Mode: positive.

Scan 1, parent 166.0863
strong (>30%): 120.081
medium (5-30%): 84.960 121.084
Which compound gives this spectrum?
Ion formula C9H12NO2+; adduct and structure open. Likely class: Carboxylic acids and derivatives. Possibly formed in the source. Elutes at 55 s.
Fragment ions: m/z 120.081 C8H10N+ (CH2O2 lost)

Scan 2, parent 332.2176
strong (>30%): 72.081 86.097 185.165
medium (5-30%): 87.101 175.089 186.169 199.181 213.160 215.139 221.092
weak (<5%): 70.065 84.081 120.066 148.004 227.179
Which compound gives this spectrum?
Ion C15H30N3O5+, likely [M+H]+ of C15H29N3O5; structure open. Elutes at 56 s.
Fragment ions: m/z 215.139 C10H19N2O3+; m/z 213.160 C11H21N2O2+; m/z 199.181 C11H23N2O+; m/z 185.165 C10H21N2O+; m/z 120.066 C4H10NO3+; m/z 86.097 C5H12N+; m/z 84.081 C5H10N+; m/z 72.081 C4H10N+; m/z 70.065 C4H8N+
Possible structures for C15H29N3O5 [M+H]+ (probability): Leu-Val-Thr, CC(C)CC(N)C(=O)NC(C(=O)NC(C(=O)O)C(C)O)C(C)C: 0.09; Ile-Val-Thr, CCC(C)C(N)C(=O)NC(C(=O)NC(C(=O)O)C(C)O)C(C)C: 0.03; none of these: 0.88

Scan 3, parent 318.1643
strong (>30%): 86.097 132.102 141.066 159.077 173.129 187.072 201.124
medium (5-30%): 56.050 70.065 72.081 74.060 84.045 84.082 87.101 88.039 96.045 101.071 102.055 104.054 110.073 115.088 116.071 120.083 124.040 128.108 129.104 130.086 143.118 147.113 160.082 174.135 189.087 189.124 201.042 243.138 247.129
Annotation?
Ion C13H24N3O6+, likely [M+H]+ of C13H23N3O6; structure open. Elutes at 57 s.
Fragment ions: m/z 247.129 C10H19N2O5+ (C3H5NO lost); m/z 201.124 C9H17N2O3+; m/z 189.124 C8H17N2O3+; m/z 189.087 C7H13N2O4+; m/z 187.072 C7H11N2O4+; m/z 173.129 C8H17N2O2+; m/z 159.077 C6H11N2O3+; m/z 147.113 C6H15N2O2+; m/z 143.118 C7H15N2O+; m/z 141.066 C6H9N2O2+; m/z 132.102 C6H14NO2+; m/z 130.086 C6H12NO2+; m/z 128.108 C7H14NO+; m/z 124.040 C6H6NO2+; m/z 116.071 C5H10NO2+; m/z 102.055 C4H8NO2+; m/z 101.071 C4H9N2O+; m/z 96.045 C5H6NO+; m/z 88.039 C3H6NO2+; m/z 86.097 C5H12N+; m/z 84.082 C5H10N+; m/z 84.045 C4H6NO+; m/z 74.060 C3H8NO+; m/z 72.081 C4H10N+; m/z 70.065 C4H8N+; m/z 56.050 C3H6N+

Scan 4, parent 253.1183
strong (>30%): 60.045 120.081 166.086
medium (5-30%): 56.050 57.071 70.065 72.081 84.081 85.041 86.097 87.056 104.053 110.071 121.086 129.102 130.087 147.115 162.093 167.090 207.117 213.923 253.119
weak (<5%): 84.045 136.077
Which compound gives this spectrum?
Level 2: Ser-phe | C12H16N2O4 | [M+H]+ | NC(CO)C(=O)NC(Cc1ccccc1)C(=O)O. Elutes at 57 s.
Fragment ions: m/z 253.119 C12H17N2O4+ precursor; m/z 166.086 C9H12NO2+ (*NC(Cc1ccccc1)C(=O)O); m/z 136.077 C8H10NO+; m/z 130.087 C6H12NO2+; m/z 129.102 C6H13N2O+; m/z 120.081 C8H10N+ phenylalanine immonium; m/z 87.056 C3H7N2O+; m/z 86.097 C5H12N+; m/z 84.081 C5H10N+; m/z 84.045 C4H6NO+; m/z 72.081 C4H10N+; m/z 70.065 C4H8N+; m/z 60.045 C2H6NO+; m/z 57.071 C4H9+; m/z 56.050 C3H6N+

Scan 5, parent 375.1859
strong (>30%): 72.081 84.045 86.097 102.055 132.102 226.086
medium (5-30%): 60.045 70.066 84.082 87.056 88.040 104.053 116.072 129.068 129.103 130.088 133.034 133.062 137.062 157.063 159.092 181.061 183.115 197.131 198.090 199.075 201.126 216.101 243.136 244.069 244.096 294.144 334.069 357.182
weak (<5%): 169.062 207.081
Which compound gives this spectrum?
Ion C15H27N4O7+, likely [M+H]+ of C15H26N4O7; structure open. Elutes at 57 s.
Fragment ions: m/z 294.144 C14H20N3O4+ (CH7NO3 lost); m/z 244.096 C14H14NO3+; m/z 226.086 C14H12NO2+; m/z 216.101 C13H14NO2+; m/z 199.075 C13H11O2+; m/z 181.061 C8H9N2O3+; m/z 169.062 C7H9N2O3+; m/z 159.092 C10H11N2+; m/z 132.102 C6H14NO2+; m/z 129.103 C6H13N2O+; m/z 102.055 C4H8NO2+; m/z 88.040 C3H6NO2+; m/z 87.056 C3H7N2O+; m/z 86.097 C5H12N+; m/z 84.082 C5H10N+; m/z 84.045 C4H6NO+; m/z 72.081 C4H10N+; m/z 70.066 C4H8N+; m/z 60.045 C2H6NO+
Possible structures for C15H26N4O7 [M+H]+ (probability): Asn-Glu-Ile, CCC(C)C(NC(=O)C(CCC(=O)O)NC(=O)C(N)CC(N)=O)C(=O)O: 0.09; Asn-Glu-Leu, CC(C)CC(NC(=O)C(CCC(=O)O)NC(=O)C(N)CC(N)=O)C(=O)O: 0.06; none of these: 0.85

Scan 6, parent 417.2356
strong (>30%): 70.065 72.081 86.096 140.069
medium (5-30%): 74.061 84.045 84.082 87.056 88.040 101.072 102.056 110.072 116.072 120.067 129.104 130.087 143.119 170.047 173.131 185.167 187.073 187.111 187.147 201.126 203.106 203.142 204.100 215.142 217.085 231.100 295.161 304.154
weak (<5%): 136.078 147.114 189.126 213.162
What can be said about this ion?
Ion C18H33N4O7+, likely [M+H]+ of C18H32N4O7; structure open. Elutes at 58 s.
Fragment ions: m/z 304.154 C17H22NO4+; m/z 295.161 C10H23N4O6+; m/z 213.162 C16H21+; m/z 203.106 C13H15O2+; m/z 187.147 C14H19+; m/z 147.114 C6H15N2O2+; m/z 143.119 C7H15N2O+; m/z 130.087 C6H12NO2+; m/z 116.072 C5H10NO2+; m/z 102.056 C4H8NO2+; m/z 101.072 C4H9N2O+; m/z 88.040 C3H6NO2+; m/z 87.056 C3H7N2O+; m/z 86.096 C5H12N+; m/z 84.082 C5H10N+; m/z 84.045 C4H6NO+; m/z 74.061 C3H8NO+; m/z 72.081 C4H10N+; m/z 70.065 C4H8N+

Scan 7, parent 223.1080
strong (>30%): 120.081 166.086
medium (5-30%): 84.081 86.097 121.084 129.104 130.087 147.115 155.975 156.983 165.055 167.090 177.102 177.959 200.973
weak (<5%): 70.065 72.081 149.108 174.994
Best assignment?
C11H14N2O3, [M+H]+: Glycyl-L-phenylalanine or an isomer (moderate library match). NCC(=O)NC(Cc1ccccc1)C(=O)O. Class: Carboxylic acids and derivatives. Elutes at 59 s.
Fragment ions: m/z 177.102 C10H13N2O+ (CH2O2 lost); m/z 166.086 C9H12NO2+ (C2H3NO lost); m/z 165.055 C9H9O3+ (C2H6N2 lost); m/z 120.081 C8H10N+; m/z 86.097 C5H12N+; m/z 84.081 C5H10N+; m/z 72.081 C4H10N+; m/z 70.065 C4H8N+

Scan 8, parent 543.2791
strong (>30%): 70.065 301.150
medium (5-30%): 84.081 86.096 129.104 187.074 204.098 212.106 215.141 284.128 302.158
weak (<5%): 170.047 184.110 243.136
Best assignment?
Ion C23H39N6O9+, likely [M+H]+ of C23H38N6O9; structure open. Elutes at 59 s.
Fragment ions: m/z 284.128 C17H18NO3+; m/z 212.106 C14H14NO+; m/z 204.098 C7H14N3O4+; m/z 86.096 C5H12N+; m/z 84.081 C5H10N+; m/z 70.065 C4H8N+

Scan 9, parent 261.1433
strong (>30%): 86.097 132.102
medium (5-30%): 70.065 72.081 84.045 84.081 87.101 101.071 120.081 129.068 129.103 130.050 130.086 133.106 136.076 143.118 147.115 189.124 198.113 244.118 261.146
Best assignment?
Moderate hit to gamma-Glutamylleucine, CC(C)CC(N=C(O)CCC(N)C(=O)O)C(=O)O; C11H20N2O5 as [M+H]+. The formula is firmer than the structure. Compound class: Organic acids and derivatives > Carboxylic acids and derivatives. Elutes at 60 s.
Fragment ions: m/z 261.146 C11H21N2O5+ precursor; m/z 244.118 C11H18NO5+ (NH3 lost); m/z 198.113 C10H16NO3+ (CH5NO2 lost); m/z 132.102 C6H14NO2+; m/z 130.050 C5H8NO3+; m/z 86.097 C5H12N+; m/z 84.045 C4H6NO+

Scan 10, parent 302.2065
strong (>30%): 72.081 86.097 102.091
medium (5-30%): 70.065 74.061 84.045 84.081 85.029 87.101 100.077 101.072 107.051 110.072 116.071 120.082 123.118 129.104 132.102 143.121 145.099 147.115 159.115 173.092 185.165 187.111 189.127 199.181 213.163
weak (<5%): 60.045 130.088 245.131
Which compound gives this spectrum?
Ion C14H28N3O4+, likely [M+H]+ of C14H27N3O4; structure open. Elutes at 61 s.
Fragment ions: m/z 199.181 C11H23N2O+; m/z 189.127 C13H17O+; m/z 187.111 C13H15O+; m/z 185.165 C10H21N2O+; m/z 173.092 C7H13N2O3+; m/z 132.102 C6H14NO2+; m/z 116.071 C5H10NO2+; m/z 110.072 C5H8N3+; m/z 102.091 C5H12NO+; m/z 101.072 C4H9N2O+; m/z 100.077 C5H10NO+; m/z 86.097 C5H12N+; m/z 85.029 C4H5O2+; m/z 84.081 C5H10N+; m/z 84.045 C4H6NO+; m/z 74.061 C3H8NO+; m/z 72.081 C4H10N+; m/z 70.065 C4H8N+; m/z 60.045 C2H6NO+
Possible structures for C14H27N3O4 [M+H]+ (probability): Ile-Val-Ala, CCC(C)C(N)C(=O)NC(C(=O)NC(C)C(=O)O)C(C)C: 0.06; Val-Ile-Ala, CCC(C)C(NC(=O)C(N)C(C)C)C(=O)NC(C)C(=O)O: 0.04; none of these: 0.90

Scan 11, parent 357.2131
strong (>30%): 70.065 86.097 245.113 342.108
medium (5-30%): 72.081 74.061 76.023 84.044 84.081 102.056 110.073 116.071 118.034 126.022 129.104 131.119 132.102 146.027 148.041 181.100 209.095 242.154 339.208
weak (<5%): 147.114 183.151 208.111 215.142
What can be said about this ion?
Ion C16H29N4O5+, likely [M+H]+ of C16H28N4O5; structure open. Elutes at 62 s.
Fragment ions: m/z 245.113 C10H17N2O5+; m/z 208.111 C15H14N+; m/z 181.100 C14H13+; m/z 132.102 C6H14NO2+; m/z 116.071 C5H10NO2+; m/z 102.056 C4H8NO2+; m/z 86.097 C5H12N+; m/z 84.081 C5H10N+; m/z 84.044 C4H6NO+; m/z 74.061 C3H8NO+; m/z 72.081 C4H10N+; m/z 70.065 C4H8N+

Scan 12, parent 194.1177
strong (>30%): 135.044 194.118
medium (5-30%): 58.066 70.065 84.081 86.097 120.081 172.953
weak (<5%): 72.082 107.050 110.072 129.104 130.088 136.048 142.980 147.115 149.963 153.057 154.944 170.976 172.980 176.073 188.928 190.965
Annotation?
Ion formula C11H16NO2+; adduct and structure open. Elutes at 62 s.
Fragment ions: m/z 194.118 C11H16NO2+ precursor; m/z 135.044 C8H7O2+ (C3H9N lost); m/z 120.081 C8H10N+ (C3H6O2 lost); m/z 107.050 C7H7O+ (C4H9NO lost); m/z 86.097 C5H12N+; m/z 84.081 C5H10N+; m/z 72.082 C4H10N+; m/z 70.065 C4H8N+; m/z 58.066 C3H8N+

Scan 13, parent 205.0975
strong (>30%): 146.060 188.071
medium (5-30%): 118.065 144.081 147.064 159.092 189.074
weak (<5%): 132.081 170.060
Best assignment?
Neutral formula C11H12N2O2 ([M+H]+); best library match Tryptophan, SMILES c12ccccc1[nH]cc2CC(N)C(=O)O. Could also be O=C(O)CNCc1c[nH]c2ccccc12. Belongs to Organoheterocyclic compounds / Indoles and derivatives. Elutes at 63 s.
Fragment ions: m/z 188.071 C11H10NO2+ (NH3 lost); m/z 170.060 C11H8NO+ (H2O + NH3 lost); m/z 159.092 C10H11N2+ (CH2O2 lost); m/z 146.060 C9H8NO+ (C2H5NO lost); m/z 144.081 C10H10N+ (CH3NO2 lost); m/z 132.081 C9H10N+ (C2H3NO2 lost); m/z 118.065 C8H8N+ (C3H5NO2 lost)

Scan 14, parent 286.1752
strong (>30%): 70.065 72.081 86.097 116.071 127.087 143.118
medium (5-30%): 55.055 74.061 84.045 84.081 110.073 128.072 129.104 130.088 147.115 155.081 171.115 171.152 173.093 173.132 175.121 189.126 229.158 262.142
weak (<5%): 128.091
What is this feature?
Ion C13H24N3O4+, likely [M+H]+ of C13H23N3O4; structure open. Likely class: Carboxylic acids and derivatives. Elutes at 69 s.
Fragment ions: m/z 173.093 C7H13N2O3+; m/z 155.081 C7H11N2O2+; m/z 143.118 C7H15N2O+; m/z 128.072 C6H10NO2+; m/z 127.087 C6H11N2O+; m/z 116.071 C5H10NO2+; m/z 86.097 C5H12N+; m/z 84.081 C5H10N+; m/z 84.045 C4H6NO+; m/z 74.061 C3H8NO+; m/z 72.081 C4H10N+; m/z 70.065 C4H8N+; m/z 55.055 C4H7+

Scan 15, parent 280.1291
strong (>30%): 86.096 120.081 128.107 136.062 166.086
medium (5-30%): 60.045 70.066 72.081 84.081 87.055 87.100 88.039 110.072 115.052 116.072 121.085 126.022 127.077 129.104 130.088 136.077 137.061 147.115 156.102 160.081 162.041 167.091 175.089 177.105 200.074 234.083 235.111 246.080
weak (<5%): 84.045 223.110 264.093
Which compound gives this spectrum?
Ion C13H18N3O4+, likely [M+H]+ of C13H17N3O4; structure open. Likely class: Carboxylic acids and derivatives. Elutes at 70 s.
Fragment ions: m/z 166.086 C9H12NO2+; m/z 156.102 C8H14NO2+; m/z 137.061 C8H9O2+; m/z 128.107 C7H14NO+; m/z 127.077 C7H11O2+; m/z 120.081 C8H10N+; m/z 110.072 C5H8N3+; m/z 88.039 C3H6NO2+; m/z 87.055 C3H7N2O+; m/z 86.096 C5H12N+; m/z 84.081 C5H10N+; m/z 84.045 C4H6NO+; m/z 72.081 C4H10N+; m/z 70.066 C4H8N+; m/z 60.045 C2H6NO+
Possible structures for C13H17N3O4 [M+H]+ (probability): Gly-Gly-Phe, NCC(=O)NCC(=O)NC(Cc1ccccc1)C(=O)O: 0.24; none of these: 0.76

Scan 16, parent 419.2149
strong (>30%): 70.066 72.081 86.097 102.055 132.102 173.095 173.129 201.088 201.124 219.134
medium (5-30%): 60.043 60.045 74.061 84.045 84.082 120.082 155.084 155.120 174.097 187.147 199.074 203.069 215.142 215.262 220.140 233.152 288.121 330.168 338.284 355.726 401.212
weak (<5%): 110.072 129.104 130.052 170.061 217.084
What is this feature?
Ion C17H31N4O8+, likely [M+H]+ of C17H30N4O8; structure open. Likely class: Polypeptides. Elutes at 73 s.
Fragment ions: m/z 219.134 C9H19N2O4+; m/z 217.084 C8H13N2O5+; m/z 201.124 C9H17N2O3+; m/z 201.088 C8H13N2O4+; m/z 173.129 C8H17N2O2+; m/z 170.061 C11H8NO+; m/z 132.102 C6H14NO2+; m/z 110.072 C5H8N3+; m/z 102.055 C4H8NO2+; m/z 86.097 C5H12N+; m/z 84.082 C5H10N+; m/z 84.045 C4H6NO+; m/z 74.061 C3H8NO+; m/z 72.081 C4H10N+; m/z 70.066 C4H8N+; m/z 60.045 C2H6NO+

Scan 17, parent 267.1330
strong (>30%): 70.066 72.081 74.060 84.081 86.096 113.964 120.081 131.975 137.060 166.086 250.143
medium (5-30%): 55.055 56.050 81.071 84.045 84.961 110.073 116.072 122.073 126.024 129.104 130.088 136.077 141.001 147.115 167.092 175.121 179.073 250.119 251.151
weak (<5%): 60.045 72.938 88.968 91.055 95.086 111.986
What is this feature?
[M+H]+ of C13H18N2O4. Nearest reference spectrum H-Thr-Phe-OH, CC(O)C(N)C(=O)NC(Cc1ccccc1)C(=O)O; the fit is partial, so an isomer is as likely. (Carboxylic acids and derivatives). Elutes at 74 s.
Fragment ions: m/z 166.086 C9H12NO2+; m/z 137.060 C8H9O2+; m/z 130.088 C6H12NO2+; m/z 120.081 C8H10N+; m/z 116.072 C5H10NO2+; m/z 91.055 C7H7+; m/z 86.096 C5H12N+; m/z 84.081 C5H10N+; m/z 84.045 C4H6NO+; m/z 74.060 C3H8NO+; m/z 72.081 C4H10N+; m/z 70.066 C4H8N+; m/z 56.050 C3H6N+

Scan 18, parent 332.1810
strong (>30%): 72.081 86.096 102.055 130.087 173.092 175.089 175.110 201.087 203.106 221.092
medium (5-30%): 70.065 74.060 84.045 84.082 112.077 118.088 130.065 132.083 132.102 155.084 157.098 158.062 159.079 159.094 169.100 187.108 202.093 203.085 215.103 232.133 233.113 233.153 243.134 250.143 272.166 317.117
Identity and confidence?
Ion C14H26N3O6+, likely [M+H]+ of C14H25N3O6; structure open. Elutes at 75 s.
Fragment ions: m/z 243.134 C11H19N2O4+ (C3H7NO2 lost); m/z 233.113 C9H17N2O5+ (C5H9NO lost); m/z 221.092 C11H13N2O3+; m/z 215.103 C9H15N2O4+; m/z 203.106 C13H15O2+; m/z 201.087 C8H13N2O4+; m/z 187.108 C8H15N2O3+; m/z 173.092 C7H13N2O3+; m/z 157.098 C7H13N2O2+; m/z 132.102 C6H14NO2+; m/z 130.087 C6H12NO2+; m/z 130.065 C9H8N+; m/z 112.077 C6H10NO+; m/z 102.055 C4H8NO2+; m/z 86.096 C5H12N+; m/z 84.082 C5H10N+; m/z 84.045 C4H6NO+; m/z 74.060 C3H8NO+; m/z 72.081 C4H10N+; m/z 70.065 C4H8N+

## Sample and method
Organism: Mus musculus
MS platform: Q-Exactive
Preparation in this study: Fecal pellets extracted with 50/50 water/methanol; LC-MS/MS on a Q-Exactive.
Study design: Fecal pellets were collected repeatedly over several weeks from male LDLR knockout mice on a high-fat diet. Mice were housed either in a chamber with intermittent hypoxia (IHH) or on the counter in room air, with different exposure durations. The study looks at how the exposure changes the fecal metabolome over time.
Medium: high-fat diet
Setting: On counter
Dose: 4 weeks
Cage: 11
Extract: 50/50 water/methanol
Latitude and longitude as deposited: 32.84 N, 117.26 W
Time: collection 3
Material: feces
Treatment: room air control
Genotype: LDLR knockout
Title: Mouse Fecal Metabolites
MassIVE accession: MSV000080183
